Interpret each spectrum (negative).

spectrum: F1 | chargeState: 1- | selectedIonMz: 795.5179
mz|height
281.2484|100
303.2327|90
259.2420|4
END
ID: Lipid: PG 18:1_20:4 (C44H77O10P, [M-H]-). Chain lengths come from the fragments; sn-positions and double-bond positions are open.
Peak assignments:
  281.2484: C18H33O2-
  303.2327: C20H31O2-

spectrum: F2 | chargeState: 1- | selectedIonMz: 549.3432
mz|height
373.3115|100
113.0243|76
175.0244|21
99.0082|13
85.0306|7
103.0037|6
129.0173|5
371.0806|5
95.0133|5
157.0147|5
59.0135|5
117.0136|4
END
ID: The ion is C31H49O8-. (p = 0.93).
Peak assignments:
  59.0135: C2H3O2-
  85.0306: C4H5O2-
  95.0133: C5H3O2-
  99.0082: C4H3O3-
  103.0037: C3H3O4-
  113.0243: C5H5O3-
  157.0147: C6H5O5-
  175.0244: C6H7O6-
  373.3115: C25H41O2-

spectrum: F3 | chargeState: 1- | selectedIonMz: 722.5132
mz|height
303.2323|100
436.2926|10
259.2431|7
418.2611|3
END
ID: C41H73NO7P-; most likely C41H74NO7P as [M-H]-. No structure assigned. Class: Glycerophospholipids. (p = 0.97).
Peak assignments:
  259.2431: C19H31-
  303.2323: C20H31O2-

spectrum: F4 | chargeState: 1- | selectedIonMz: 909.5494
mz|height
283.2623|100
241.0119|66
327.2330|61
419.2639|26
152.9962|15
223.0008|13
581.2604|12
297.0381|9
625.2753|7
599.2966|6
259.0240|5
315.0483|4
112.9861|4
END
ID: Lipid PI 40:6 (C49H83O13P, [M-H]-), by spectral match. Only the total of carbons and double bonds is known. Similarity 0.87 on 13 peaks.
Peak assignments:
  152.9962: C3H6O5P-
  223.0008: C6H8O7P-
  241.0119: C6H10O8P-
  297.0381: C9H14O9P-
  315.0483: C9H16O10P-
  327.2330: C22H31O2-

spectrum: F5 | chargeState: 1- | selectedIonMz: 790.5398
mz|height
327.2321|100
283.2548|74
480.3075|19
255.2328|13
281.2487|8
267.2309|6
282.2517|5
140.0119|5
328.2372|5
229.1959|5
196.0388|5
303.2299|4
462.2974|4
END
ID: [M-H]- of PE 40:6, C45H78NO8P. (p = 0.96).
Peak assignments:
  140.0119: C2H7NO4P-
  196.0388: C5H11NO5P-
  229.1959: C17H25-
  255.2328: C16H31O2-
  281.2487: C18H33O2-

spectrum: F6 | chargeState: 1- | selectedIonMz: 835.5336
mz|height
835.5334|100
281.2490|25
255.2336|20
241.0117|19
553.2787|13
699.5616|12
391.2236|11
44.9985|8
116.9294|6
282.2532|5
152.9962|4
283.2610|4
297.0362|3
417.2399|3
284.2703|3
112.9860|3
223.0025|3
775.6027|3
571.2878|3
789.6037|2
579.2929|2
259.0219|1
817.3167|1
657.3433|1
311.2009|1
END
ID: Level 3: PI 16:0_18:1 | C43H81O13P | [M-H]-. Double-bond positions are not determined.
Peak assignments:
  44.9985: CHO2-
  152.9962: C3H6O5P-
  223.0025: C6H8O7P-
  241.0117: C6H10O8P-
  255.2336: C16H31O2-
  259.0219: C6H12O9P-
  281.2490: C18H33O2-
  417.2399: C21H38O6P-
  553.2787: C25H46O11P-
  571.2878: C25H48O12P-
  579.2929: C27H48O11P-
  835.5334: C43H80O13P- (precursor)

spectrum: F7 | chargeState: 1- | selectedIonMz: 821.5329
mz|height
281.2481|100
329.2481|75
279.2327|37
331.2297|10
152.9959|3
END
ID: phosphatidylglycerol (or its isomer BMP); PG 18:1_22:5; C46H79O10P; [M-H]-.
Peak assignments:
  279.2327: C18H31O2-
  281.2481: C18H33O2-
  329.2481: C22H33O2-

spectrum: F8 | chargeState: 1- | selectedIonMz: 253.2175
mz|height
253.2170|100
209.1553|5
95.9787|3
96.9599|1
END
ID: C16H29O2-; most likely C16H30O2 as [M-H]-. No structure assigned. (p = 0.91).
Peak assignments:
  209.1553: C13H21O2-
  253.2170: C16H29O2- (precursor)

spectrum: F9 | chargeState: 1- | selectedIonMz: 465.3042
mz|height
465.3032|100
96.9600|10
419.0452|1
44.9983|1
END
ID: C27H45O4S-; most likely C27H46O4S as [M-H]-. No structure assigned. Class: Steroids and steroid derivatives. (p = 0.96).
Peak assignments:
  44.9983: CHO2-
  96.9600: HO4S-
  465.3032: C27H45O4S- (precursor)
Structure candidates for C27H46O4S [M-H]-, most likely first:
  cholesterol sulfate, CC(C)CCCC(C)C1CCC2C3CC=C4CC(OS(=O)(=O)O)CCC4(C)C3CCC12C 0.34
  CC(C)CCCC(C)C1CCC2C3CC=C4C(OS(=O)(=O)O)CCCC4(C)C3CCC12C 0.13
  CC(CCC(C)(C)C)C1CCC2C3CC=C4CC(OS(=O)(=O)O)CCC4(C)C3CCC12C 0.09
  CC(C)CCCC(C)C1CC2C3CC=C4CC(OS(=O)(=O)O)CCC4(C)C3CCC2(C)C1 0.08
  CC(C)CCCC(C)C1CCC2C3CC=C4CCCC(OS(=O)(=O)O)C4(C)C3CCC12C 0.05
  not listed 0.31
